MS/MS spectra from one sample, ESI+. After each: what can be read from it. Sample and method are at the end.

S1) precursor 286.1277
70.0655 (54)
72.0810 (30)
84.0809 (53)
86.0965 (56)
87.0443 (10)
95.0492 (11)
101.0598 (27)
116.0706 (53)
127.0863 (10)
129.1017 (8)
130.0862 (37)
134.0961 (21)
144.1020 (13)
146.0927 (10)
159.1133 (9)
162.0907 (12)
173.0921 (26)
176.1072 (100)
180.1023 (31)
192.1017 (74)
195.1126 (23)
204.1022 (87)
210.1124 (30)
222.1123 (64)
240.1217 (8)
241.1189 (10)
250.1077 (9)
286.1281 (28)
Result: Ion C13H20NO6+, likely [M+H]+ of C13H19NO6; structure open. Eluted at 1.1 min.
Assigned peaks: 286.1281 C13H20NO6+ (precursor); 250.1077 C13H16NO4+ loss of 2 H2O; 222.1123 C12H16NO3+ loss of CH2O2 + H2O; 210.1124 C11H16NO3+ loss of C2H4O3; 204.1022 C12H14NO2+ loss of CH6O4; 192.1017 C11H14NO2+ loss of C2H6O4; 180.1023 C10H14NO2+; 176.1072 C11H14NO+; 162.0907 C10H12NO+; 144.1020 C7H14NO2+; 134.0961 C9H12N+; 130.0862 C6H12NO2+; 116.0706 C5H10NO2+; 101.0598 C5H9O2+; 95.0492 C6H7O+; 87.0443 C4H7O2+; 86.0965 C5H12N+; 84.0809 C5H10N+; 72.0810 C4H10N+; 70.0655 C4H8N+

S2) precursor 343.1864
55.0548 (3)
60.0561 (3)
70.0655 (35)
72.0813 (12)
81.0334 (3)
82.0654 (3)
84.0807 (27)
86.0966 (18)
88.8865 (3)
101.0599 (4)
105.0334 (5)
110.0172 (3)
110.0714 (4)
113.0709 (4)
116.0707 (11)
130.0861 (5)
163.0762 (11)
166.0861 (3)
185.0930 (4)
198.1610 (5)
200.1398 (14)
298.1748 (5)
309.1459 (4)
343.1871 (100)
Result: Composition C16H27N2O6+; not identified further. Another ion of the same compound would help confirm this. Eluted at 1.1 min.
Assigned peaks: 343.1871 C16H27N2O6+ (precursor); 309.1459 C15H21N2O5+ loss of CH6O; 185.0930 C8H13N2O3+; 166.0861 C9H12NO2+; 163.0762 C10H11O2+; 130.0861 C6H12NO2+; 116.0707 C5H10NO2+; 113.0709 C5H9N2O+; 105.0334 C7H5O+; 101.0599 C5H9O2+; 86.0966 C5H12N+; 84.0807 C5H10N+; 82.0654 C5H8N+; 81.0334 C5H5O+; 72.0813 C4H10N+; 70.0655 C4H8N+; 55.0548 C4H7+

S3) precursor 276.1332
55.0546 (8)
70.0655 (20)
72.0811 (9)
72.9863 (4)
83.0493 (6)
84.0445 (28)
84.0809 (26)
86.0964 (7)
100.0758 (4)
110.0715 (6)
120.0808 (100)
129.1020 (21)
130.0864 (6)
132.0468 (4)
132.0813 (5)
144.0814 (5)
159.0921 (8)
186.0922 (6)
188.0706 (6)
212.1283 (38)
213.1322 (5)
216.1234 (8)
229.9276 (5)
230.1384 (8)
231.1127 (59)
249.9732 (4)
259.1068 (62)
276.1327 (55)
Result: Composition C14H18N3O3+; not identified further. Class: Carboxylic acids and derivatives. Eluted at 1.1 min.
Assigned peaks: 276.1327 C14H18N3O3+ (precursor); 259.1068 C14H15N2O3+ loss of NH3; 231.1127 C13H15N2O2+ loss of CH3NO; 188.0706 C11H10NO2+ loss of C3H8N2O; 186.0922 C12H12NO+ loss of C2H6N2O2; 159.0921 C10H11N2+; 144.0814 C10H10N+; 132.0813 C9H10N+; 130.0864 C6H12NO2+; 129.1020 C6H13N2O+; 120.0808 C8H10N+; 110.0715 C5H8N3+; 100.0758 C5H10NO+; 86.0964 C5H12N+; 84.0809 C5H10N+; 84.0445 C4H6NO+; 83.0493 C5H7O+; 72.0811 C4H10N+; 70.0655 C4H8N+; 55.0546 C4H7+

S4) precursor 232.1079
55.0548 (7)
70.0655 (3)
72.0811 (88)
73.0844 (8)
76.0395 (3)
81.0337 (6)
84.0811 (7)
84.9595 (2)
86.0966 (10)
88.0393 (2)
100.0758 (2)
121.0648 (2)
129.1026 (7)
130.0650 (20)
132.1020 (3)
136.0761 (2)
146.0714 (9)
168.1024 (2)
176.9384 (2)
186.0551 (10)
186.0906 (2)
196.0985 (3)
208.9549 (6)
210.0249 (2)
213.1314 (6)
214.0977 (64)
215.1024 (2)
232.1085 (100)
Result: Best ion formula, uncertain: C12H14N3O2+. Eluted at 1.1 min.
Assigned peaks: 232.1085 C12H14N3O2+ (precursor); 214.0977 C12H12N3O+ loss of H2O; 186.0551 C11H8NO2+ loss of CH6N2; 146.0714 C8H8N3+ loss of C4H6O2; 130.0650 C9H8N+; 84.0811 C5H10N+; 81.0337 C5H5O+; 72.0811 C4H10N+; 55.0548 C4H7+

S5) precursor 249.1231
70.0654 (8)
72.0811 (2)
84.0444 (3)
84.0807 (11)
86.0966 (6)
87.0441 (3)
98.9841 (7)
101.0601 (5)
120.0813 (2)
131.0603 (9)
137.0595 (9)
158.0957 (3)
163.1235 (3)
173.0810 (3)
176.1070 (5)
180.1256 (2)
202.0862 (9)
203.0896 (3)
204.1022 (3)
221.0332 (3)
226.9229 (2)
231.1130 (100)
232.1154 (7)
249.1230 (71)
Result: Ion C13H17N2O3+, likely [M+H]+ of C13H16N2O3; structure open. Eluted at 1.1 min.
Assigned peaks: 249.1230 C13H17N2O3+ (precursor); 231.1130 C13H15N2O2+ loss of H2O; 202.0862 C12H12NO2+ loss of CH5NO; 176.1070 C11H14NO+ loss of C2H3NO2; 137.0595 C8H9O2+; 131.0603 C8H7N2+; 101.0601 C5H9O2+; 86.0966 C5H12N+; 84.0807 C5H10N+; 70.0654 C4H8N+
Chance of each structure for C13H16N2O3 [M+H]+: 3-methyl-2-(3-pyridin-3-ylprop-2-enoylamino)butanoic acid, CC(C)C(NC(=O)C=Cc1cccnc1)C(=O)O: 0.16; Cc1ccc2c(c1O)NC(O)C1CCCN1C2=O: 0.03; none of these: 0.81

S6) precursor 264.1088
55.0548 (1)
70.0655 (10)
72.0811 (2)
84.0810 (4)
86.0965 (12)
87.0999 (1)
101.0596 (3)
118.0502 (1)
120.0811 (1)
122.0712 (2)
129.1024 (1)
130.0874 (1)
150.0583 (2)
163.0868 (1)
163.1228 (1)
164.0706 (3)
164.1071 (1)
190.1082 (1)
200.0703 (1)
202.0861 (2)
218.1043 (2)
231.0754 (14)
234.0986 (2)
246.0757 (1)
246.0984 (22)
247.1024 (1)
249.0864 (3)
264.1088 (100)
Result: Ion C11H14N5O3+; neutral C11H13N5O3, RDBE 8; structure open. Eluted at 1.1 min.
Assigned peaks: 264.1088 C11H14N5O3+ (precursor); 249.0864 C10H11N5O3+•; 246.0984 C11H12N5O2+ loss of H2O; 234.0986 C10H12N5O2+ loss of CH2O; 231.0754 C10H9N5O2+•; 218.1043 C10H12N5O+ loss of CH2O2; 164.0706 C9H10NO2+; 122.0712 C6H8N3+; 118.0502 C4H8NO3+; 101.0596 C5H9O2+; 84.0810 C5H10N+; 72.0811 C4H10N+; 70.0655 C4H8N+; 55.0548 C4H7+

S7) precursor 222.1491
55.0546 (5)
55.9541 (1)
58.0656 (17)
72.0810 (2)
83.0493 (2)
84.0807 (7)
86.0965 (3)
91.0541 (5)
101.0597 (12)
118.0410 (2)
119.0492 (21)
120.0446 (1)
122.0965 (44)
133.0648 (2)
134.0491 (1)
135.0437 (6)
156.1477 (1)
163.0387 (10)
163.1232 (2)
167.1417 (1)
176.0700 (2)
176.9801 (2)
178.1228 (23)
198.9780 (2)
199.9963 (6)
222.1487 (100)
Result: Composition C13H20NO2+; not identified further. Eluted at 1.2 min.
Assigned peaks: 222.1487 C13H20NO2+ (precursor); 178.1228 C11H16NO+ loss of C2H4O; 135.0437 C8H7O2+ loss of C5H13N; 133.0648 C9H9O+ loss of C4H11NO; 122.0965 C8H12N+; 119.0492 C8H7O+; 101.0597 C5H9O2+; 91.0541 C7H7+; 86.0965 C5H12N+; 84.0807 C5H10N+; 58.0656 C3H8N+; 55.0546 C4H7+

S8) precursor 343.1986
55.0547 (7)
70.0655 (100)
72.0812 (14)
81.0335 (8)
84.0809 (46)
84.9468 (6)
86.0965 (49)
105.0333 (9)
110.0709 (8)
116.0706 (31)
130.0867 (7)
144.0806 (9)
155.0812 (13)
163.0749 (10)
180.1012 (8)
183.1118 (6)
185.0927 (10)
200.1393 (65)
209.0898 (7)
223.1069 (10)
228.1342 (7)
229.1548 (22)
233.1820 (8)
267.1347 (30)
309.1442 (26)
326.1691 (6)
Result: Ion C15H27N4O5+, likely [M+H]+ of C15H26N4O5; structure open. Class: Carboxylic acids and derivatives. Eluted at 1.2 min.
Assigned peaks: 267.1347 C13H19N2O4+ loss of C2H8N2O; 229.1548 C11H21N2O3+; 228.1342 C10H18N3O3+; 223.1069 C11H15N2O3+; 200.1393 C9H18N3O2+; 185.0927 C8H13N2O3+; 180.1012 C10H14NO2+; 163.0749 C10H11O2+; 155.0812 C7H11N2O2+; 144.0806 C10H10N+; 130.0867 C6H12NO2+; 116.0706 C5H10NO2+; 110.0709 C5H8N3+; 105.0333 C7H5O+; 86.0965 C5H12N+; 84.0809 C5H10N+; 81.0335 C5H5O+; 72.0812 C4H10N+; 70.0655 C4H8N+; 55.0547 C4H7+
Chance of each structure for C15H26N4O5 [M+H]+: Asn-Ile-Pro, CCC(C)C(NC(=O)C(N)CC(N)=O)C(=O)N1CCCC1C(=O)O: 0.11; Asn-Leu-Pro, CC(C)CC(NC(=O)C(N)CC(N)=O)C(=O)N1CCCC1C(=O)O: 0.06; none of these: 0.83

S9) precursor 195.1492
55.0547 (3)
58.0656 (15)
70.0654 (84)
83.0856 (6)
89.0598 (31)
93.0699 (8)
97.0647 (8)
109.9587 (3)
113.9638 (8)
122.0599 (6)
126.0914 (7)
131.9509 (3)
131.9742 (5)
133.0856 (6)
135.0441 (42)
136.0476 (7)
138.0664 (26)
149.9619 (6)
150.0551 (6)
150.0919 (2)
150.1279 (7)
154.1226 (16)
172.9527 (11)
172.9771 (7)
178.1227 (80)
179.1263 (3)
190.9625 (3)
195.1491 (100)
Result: Composition C11H19N2O+; not identified further. Eluted at 1.2 min.
Assigned peaks: 195.1491 C11H19N2O+ (precursor); 178.1227 C11H16NO+ loss of NH3; 154.1226 C9H16NO+ loss of C2H3N; 150.1279 C10H16N+ loss of CH3NO; 126.0914 C7H12NO+ loss of C4H7N; 122.0599 C7H8NO+ loss of C4H11N; 97.0647 C6H9O+ loss of C5H10N2; 93.0699 C7H9+; 83.0856 C6H11+; 70.0654 C4H8N+; 58.0656 C3H8N+

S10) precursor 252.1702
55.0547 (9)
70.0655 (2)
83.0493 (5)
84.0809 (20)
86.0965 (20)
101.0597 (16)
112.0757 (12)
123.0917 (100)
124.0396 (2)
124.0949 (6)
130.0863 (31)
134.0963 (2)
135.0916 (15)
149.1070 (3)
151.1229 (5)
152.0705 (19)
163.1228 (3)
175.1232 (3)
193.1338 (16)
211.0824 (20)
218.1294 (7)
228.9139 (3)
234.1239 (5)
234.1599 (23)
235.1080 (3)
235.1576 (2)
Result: Composition C13H22N3O2+; not identified further. Eluted at 1.2 min.
Assigned peaks: 234.1599 C13H20N3O+ loss of H2O; 218.1294 C12H16N3O+ loss of CH6O; 193.1338 C11H17N2O+ loss of C2H5NO; 152.0705 C8H10NO2+; 151.1229 C9H15N2+; 135.0916 C8H11N2+; 130.0863 C6H12NO2+; 123.0917 C7H11N2+; 112.0757 C6H10NO+; 101.0597 C5H9O2+; 86.0965 C5H12N+; 84.0809 C5H10N+; 83.0493 C5H7O+; 55.0547 C4H7+

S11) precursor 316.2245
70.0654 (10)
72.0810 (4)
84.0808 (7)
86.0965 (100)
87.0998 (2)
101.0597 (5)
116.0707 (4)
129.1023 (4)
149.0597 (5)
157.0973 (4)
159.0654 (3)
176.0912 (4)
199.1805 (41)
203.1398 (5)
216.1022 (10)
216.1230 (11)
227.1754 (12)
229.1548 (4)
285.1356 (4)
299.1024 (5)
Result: Ion C15H30N3O4+, likely [M+H]+ of C15H29N3O4; structure open. Class: Polypeptides. Eluted at 1.2 min.
Assigned peaks: 227.1754 C12H23N2O2+ loss of C3H7NO2; 216.1230 C10H18NO4+; 203.1398 C9H19N2O3+; 199.1805 C11H23N2O+; 157.0973 C7H13N2O2+; 149.0597 C9H9O2+; 116.0707 C5H10NO2+; 101.0597 C5H9O2+; 86.0965 C5H12N+; 84.0808 C5H10N+; 72.0810 C4H10N+; 70.0654 C4H8N+
Chance of each structure for C15H29N3O4 [M+H]+: Ile-Ile-Ala, CCC(C)C(N)C(=O)NC(C(=O)NC(C)C(=O)O)C(C)CC: 0.07; Leu-Leu-Ala, CC(C)CC(N)C(=O)NC(CC(C)C)C(=O)NC(C)C(=O)O: 0.06; Ile-Leu-Ala, CCC(C)C(N)C(=O)NC(CC(C)C)C(=O)NC(C)C(=O)O: 0.06; Leu-Ile-Ala, CCC(C)C(NC(=O)C(N)CC(C)C)C(=O)NC(C)C(=O)O: 0.05; none of these: 0.76

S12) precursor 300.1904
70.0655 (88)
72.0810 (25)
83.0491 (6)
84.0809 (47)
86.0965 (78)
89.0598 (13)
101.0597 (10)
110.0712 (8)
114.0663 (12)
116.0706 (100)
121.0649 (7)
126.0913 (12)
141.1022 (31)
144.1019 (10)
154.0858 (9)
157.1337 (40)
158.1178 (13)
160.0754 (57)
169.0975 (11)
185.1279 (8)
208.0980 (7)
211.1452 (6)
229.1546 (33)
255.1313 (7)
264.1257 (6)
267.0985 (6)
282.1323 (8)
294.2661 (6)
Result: Ion C14H26N3O4+, likely [M+H]+ of C14H25N3O4; structure open. Eluted at 1.3 min.
Assigned peaks: 229.1546 C11H21N2O3+ loss of C3H5NO; 211.1452 C11H19N2O2+ loss of C3H7NO2; 185.1279 C9H17N2O2+; 169.0975 C8H13N2O2+; 160.0754 C10H10NO+; 158.1178 C8H16NO2+; 157.1337 C8H17N2O+; 154.0858 C8H12NO2+; 144.1019 C7H14NO2+; 141.1022 C7H13N2O+; 126.0913 C7H12NO+; 121.0649 C8H9O+; 116.0706 C5H10NO2+; 114.0663 C4H8N3O+; 110.0712 C5H8N3+; 101.0597 C5H9O2+; 86.0965 C5H12N+; 84.0809 C5H10N+; 83.0491 C5H7O+; 72.0810 C4H10N+; 70.0655 C4H8N+
Chance of each structure for C14H25N3O4 [M+H]+: Ala-Ile-Pro, CCC(C)C(NC(=O)C(C)N)C(=O)N1CCCC1C(=O)O: 0.50; Ala-Leu-Pro, CC(C)CC(NC(=O)C(C)N)C(=O)N1CCCC1C(=O)O: 0.04; Leu-Ala-Pro, CC(C)CC(N)C(=O)NC(C)C(=O)N1CCCC1C(=O)O: 0.03; none of these: 0.43

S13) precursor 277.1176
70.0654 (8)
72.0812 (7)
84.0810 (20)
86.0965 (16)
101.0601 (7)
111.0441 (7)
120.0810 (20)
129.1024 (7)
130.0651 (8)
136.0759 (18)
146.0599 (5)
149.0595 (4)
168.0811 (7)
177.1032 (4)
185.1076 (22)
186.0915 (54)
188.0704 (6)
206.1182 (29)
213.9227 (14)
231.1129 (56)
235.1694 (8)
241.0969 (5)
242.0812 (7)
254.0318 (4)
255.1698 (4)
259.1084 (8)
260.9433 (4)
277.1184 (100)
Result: Ion C14H17N2O4+, likely [M+H]+ of C14H16N2O4; structure open. Class: Carboxylic acids and derivatives. Eluted at 1.3 min.
Assigned peaks: 277.1184 C14H17N2O4+ (precursor); 259.1084 C14H15N2O3+ loss of H2O; 242.0812 C14H12NO3+ loss of H2O + NH3; 241.0969 C14H13N2O2+ loss of 2 H2O; 231.1129 C13H15N2O2+ loss of CH2O2; 206.1182 C12H16NO2+ loss of C2HNO2; 188.0704 C11H10NO2+ loss of C3H7NO2; 186.0915 C12H12NO+ loss of C2H5NO3; 185.1076 C12H13N2+ loss of C2H4O4; 177.1032 C10H13N2O+; 168.0811 C12H10N+; 149.0595 C9H9O2+; 146.0599 C9H8NO+; 136.0759 C8H10NO+; 130.0651 C9H8N+; 129.1024 C6H13N2O+; 120.0810 C8H10N+; 111.0441 C6H7O2+; 101.0601 C5H9O2+; 86.0965 C5H12N+; 84.0810 C5H10N+; 72.0812 C4H10N+; 70.0654 C4H8N+

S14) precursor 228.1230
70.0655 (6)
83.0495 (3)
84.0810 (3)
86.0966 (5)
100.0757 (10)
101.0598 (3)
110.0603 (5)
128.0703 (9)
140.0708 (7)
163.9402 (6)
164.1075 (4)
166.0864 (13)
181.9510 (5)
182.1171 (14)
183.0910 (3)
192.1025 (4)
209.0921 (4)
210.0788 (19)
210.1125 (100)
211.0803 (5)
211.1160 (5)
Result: Ion C11H18NO4+, likely [M+H]+ of C11H17NO4; structure open. Eluted at 1.3 min.
Assigned peaks: 210.1125 C11H16NO3+ loss of H2O; 192.1025 C11H14NO2+ loss of 2 H2O; 182.1171 C10H16NO2+ loss of CH2O2; 166.0864 C9H12NO2+ loss of C2H6O2; 164.1075 C10H14NO+ loss of CH2O2 + H2O; 140.0708 C7H10NO2+ loss of C4H8O2; 128.0703 C6H10NO2+; 110.0603 C6H8NO+; 100.0757 C5H10NO+; 86.0966 C5H12N+; 70.0655 C4H8N+

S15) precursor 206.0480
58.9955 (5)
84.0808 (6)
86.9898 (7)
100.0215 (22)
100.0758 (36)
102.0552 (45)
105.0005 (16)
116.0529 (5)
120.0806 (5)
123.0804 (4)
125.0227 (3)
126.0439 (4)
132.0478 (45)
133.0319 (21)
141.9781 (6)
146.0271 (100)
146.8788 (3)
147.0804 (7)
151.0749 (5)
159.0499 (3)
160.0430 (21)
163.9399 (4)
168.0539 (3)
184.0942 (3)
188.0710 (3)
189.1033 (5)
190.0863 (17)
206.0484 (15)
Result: Ion C7H12NO4S+, likely [M+H]+ of C7H11NO4S; structure open. Class: Carboxylic acids and derivatives. Eluted at 1.3 min.
Assigned peaks: 206.0484 C7H12NO4S+ (precursor); 160.0430 C6H10NO2S+ loss of CH2O2; 146.0271 C5H8NO2S+ loss of C2H4O2; 133.0319 C5H9O2S+ loss of C2H3NO2; 132.0478 C5H10NOS+ loss of C2H2O3; 116.0529 C5H10NS+ loss of C2H2O4; 105.0005 C3H5O2S+; 102.0552 C4H8NO2+; 100.0758 C5H10NO+; 100.0215 C4H6NS+; 86.9898 C3H3OS+; 84.0808 C5H10N+; 58.9955 C2H3S+

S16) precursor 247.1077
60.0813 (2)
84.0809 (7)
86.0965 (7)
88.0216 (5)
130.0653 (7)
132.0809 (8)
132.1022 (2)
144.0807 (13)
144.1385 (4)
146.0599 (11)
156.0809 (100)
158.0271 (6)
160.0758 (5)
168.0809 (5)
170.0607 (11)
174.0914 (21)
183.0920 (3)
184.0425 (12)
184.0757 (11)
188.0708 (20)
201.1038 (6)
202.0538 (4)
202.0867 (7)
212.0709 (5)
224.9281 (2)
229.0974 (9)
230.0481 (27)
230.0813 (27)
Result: Ion C13H15N2O3+, likely [M+H]+ of C13H14N2O3; structure open. Eluted at 1.3 min.
Assigned peaks: 230.0813 C13H12NO3+ loss of NH3; 229.0974 C13H13N2O2+ loss of H2O; 212.0709 C13H10NO2+ loss of H2O + NH3; 202.0867 C12H12NO2+ loss of CH3NO; 188.0708 C11H10NO2+ loss of C2H5NO; 184.0757 C12H10NO+ loss of CH5NO2; 174.0914 C11H12NO+ loss of C2H3NO2; 170.0607 C11H8NO+ loss of C2H7NO2; 168.0809 C12H10N+ loss of CH5NO3; 160.0758 C10H10NO+ loss of C3H5NO2; 156.0809 C11H10N+ loss of C2H5NO3; 146.0599 C9H8NO+; 144.0807 C10H10N+; 132.0809 C9H10N+; 130.0653 C9H8N+; 84.0809 C5H10N+
Chance of each structure for C13H14N2O3 [M+H]+: O=C(O)C1Cc2c([nH]c3ccccc23)C(CO)N1: 0.43; 2-amino-5-(1H-indol-3-yl)-4-oxopentanoic acid, NC(CC(=O)Cc1c[nH]c2ccccc12)C(=O)O: 0.04; none of these: 0.53

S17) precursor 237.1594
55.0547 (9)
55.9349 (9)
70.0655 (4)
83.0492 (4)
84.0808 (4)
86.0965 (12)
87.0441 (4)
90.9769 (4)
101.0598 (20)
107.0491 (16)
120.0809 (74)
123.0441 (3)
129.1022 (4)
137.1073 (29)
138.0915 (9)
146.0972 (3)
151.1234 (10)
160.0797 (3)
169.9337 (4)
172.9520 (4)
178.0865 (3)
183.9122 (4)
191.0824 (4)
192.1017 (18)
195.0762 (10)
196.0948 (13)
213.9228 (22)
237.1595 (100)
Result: Composition C13H21N2O2+; not identified further. Eluted at 1.3 min.
Assigned peaks: 237.1595 C13H21N2O2+ (precursor); 192.1017 C11H14NO2+ loss of C2H7N; 178.0865 C10H12NO2+ loss of C3H9N; 151.1234 C9H15N2+ loss of C4H6O2; 146.0972 C10H12N+ loss of C3H9NO2; 138.0915 C8H12NO+ loss of C5H9NO; 137.1073 C8H13N2+; 129.1022 C6H13N2O+; 120.0809 C8H10N+; 107.0491 C7H7O+; 101.0598 C5H9O2+; 87.0441 C4H7O2+; 86.0965 C5H12N+; 84.0808 C5H10N+; 83.0492 C5H7O+; 70.0655 C4H8N+; 55.0547 C4H7+

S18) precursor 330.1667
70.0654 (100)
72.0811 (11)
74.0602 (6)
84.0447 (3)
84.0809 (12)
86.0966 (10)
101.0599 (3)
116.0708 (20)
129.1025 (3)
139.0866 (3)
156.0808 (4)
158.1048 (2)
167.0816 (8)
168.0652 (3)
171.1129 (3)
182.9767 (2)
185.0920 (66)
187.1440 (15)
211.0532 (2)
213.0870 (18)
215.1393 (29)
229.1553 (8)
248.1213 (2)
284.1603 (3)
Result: Ion C14H24N3O6+, likely [M+H]+ of C14H23N3O6; structure open. Eluted at 1.4 min.
Assigned peaks: 229.1553 C11H21N2O3+; 215.1393 C10H19N2O3+; 213.0870 C9H13N2O4+; 187.1440 C9H19N2O2+; 185.0920 C8H13N2O3+; 167.0816 C8H11N2O2+; 116.0708 C5H10NO2+; 86.0966 C5H12N+; 84.0809 C5H10N+; 74.0602 C3H8NO+; 72.0811 C4H10N+; 70.0654 C4H8N+

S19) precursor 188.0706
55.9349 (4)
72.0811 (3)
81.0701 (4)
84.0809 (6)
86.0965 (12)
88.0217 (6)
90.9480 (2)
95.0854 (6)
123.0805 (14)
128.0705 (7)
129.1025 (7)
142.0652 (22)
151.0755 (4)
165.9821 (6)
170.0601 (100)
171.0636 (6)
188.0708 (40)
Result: Composition C11H10NO2+; not identified further. Eluted at 1.4 min.
Assigned peaks: 188.0708 C11H10NO2+ (precursor); 170.0601 C11H8NO+ loss of H2O; 142.0652 C10H8N+ loss of CH2O2

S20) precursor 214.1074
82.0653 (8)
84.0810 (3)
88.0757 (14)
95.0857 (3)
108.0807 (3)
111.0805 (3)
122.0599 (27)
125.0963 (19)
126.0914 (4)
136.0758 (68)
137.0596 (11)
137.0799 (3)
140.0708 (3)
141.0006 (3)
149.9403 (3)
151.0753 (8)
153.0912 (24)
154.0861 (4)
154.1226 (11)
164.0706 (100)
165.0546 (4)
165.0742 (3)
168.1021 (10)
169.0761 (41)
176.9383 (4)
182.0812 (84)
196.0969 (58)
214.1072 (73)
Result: Ion C10H16NO4+, likely [M+H]+ of C10H15NO4; structure open. Eluted at 1.5 min.
Assigned peaks: 214.1072 C10H16NO4+ (precursor); 196.0969 C10H14NO3+ loss of H2O; 182.0812 C9H12NO3+ loss of CH4O; 168.1021 C9H14NO2+ loss of CH2O2; 164.0706 C9H10NO2+ loss of CH6O2; 153.0912 C9H13O2+ loss of CH3NO2; 151.0753 C9H11O2+ loss of CH5NO2; 137.0596 C8H9O2+ loss of C2H7NO2; 136.0758 C8H10NO+ loss of C2H6O3; 125.0963 C8H13O+ loss of C2H3NO3; 122.0599 C7H8NO+ loss of C3H8O3; 88.0757 C4H10NO+; 82.0653 C5H8N+

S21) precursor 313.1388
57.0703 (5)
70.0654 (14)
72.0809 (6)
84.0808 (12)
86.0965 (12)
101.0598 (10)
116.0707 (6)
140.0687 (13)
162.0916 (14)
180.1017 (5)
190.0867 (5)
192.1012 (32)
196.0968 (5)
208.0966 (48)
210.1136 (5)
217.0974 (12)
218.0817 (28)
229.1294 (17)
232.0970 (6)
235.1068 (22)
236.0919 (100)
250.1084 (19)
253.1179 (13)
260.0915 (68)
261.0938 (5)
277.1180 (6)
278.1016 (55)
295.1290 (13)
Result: Ion C14H21N2O6+, likely [M+H]+ of C14H20N2O6; structure open. Eluted at 1.5 min.
Assigned peaks: 295.1290 C14H19N2O5+ loss of H2O; 278.1016 C14H16NO5+ loss of H2O + NH3; 277.1180 C14H17N2O4+ loss of 2 H2O; 260.0915 C14H14NO4+ loss of 2 H2O + NH3; 253.1179 C12H17N2O4+ loss of C2H4O2; 250.1084 C13H16NO4+ loss of CH5NO2; 236.0919 C12H14NO4+ loss of C2H7NO2; 235.1068 C12H15N2O3+ loss of C2H6O3; 232.0970 C13H14NO3+ loss of CH7NO3; 218.0817 C12H12NO3+ loss of C2H9NO3; 217.0974 C12H13N2O2+ loss of C2H8O4; 210.1136 C11H16NO3+; 208.0966 C11H14NO3+; 196.0968 C10H14NO3+; 192.1012 C11H14NO2+; 190.0867 C11H12NO2+; 180.1017 C10H14NO2+; 162.0916 C10H12NO+; 116.0707 C5H10NO2+; 101.0598 C5H9O2+; 86.0965 C5H12N+; 84.0808 C5H10N+; 72.0809 C4H10N+; 70.0654 C4H8N+; 57.0703 C4H9+

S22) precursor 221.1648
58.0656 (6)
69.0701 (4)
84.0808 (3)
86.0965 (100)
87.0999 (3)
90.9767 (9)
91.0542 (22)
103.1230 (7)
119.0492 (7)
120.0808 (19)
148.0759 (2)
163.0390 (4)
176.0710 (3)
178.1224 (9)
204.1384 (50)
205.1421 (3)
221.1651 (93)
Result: Ion C13H21N2O+, likely [M+H]+ of C13H20N2O; structure open. Class: Benzene and substituted derivatives. Eluted at 1.5 min.
Assigned peaks: 221.1651 C13H21N2O+ (precursor); 204.1384 C13H18NO+ loss of NH3; 178.1224 C11H16NO+ loss of C2H5N; 120.0808 C8H10N+; 119.0492 C8H7O+; 103.1230 C5H15N2+; 91.0542 C7H7+; 86.0965 C5H12N+; 58.0656 C3H8N+
Chance of each structure for C13H20N2O [M+H]+: N-(5-aminopentyl)-2-phenylacetamide, NCCCCCNC(=O)Cc1ccccc1 (in silico): 0.23; none of these: 0.77

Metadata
Organism: Homo sapiens
Acquired on: Q Exactive
Sample: method: C18 RP UHPLC positive, Q Exactive; treatment: stored dry (no buffer); material: stool
Project: Neurogerm Core buffer-stored samples.
MassIVE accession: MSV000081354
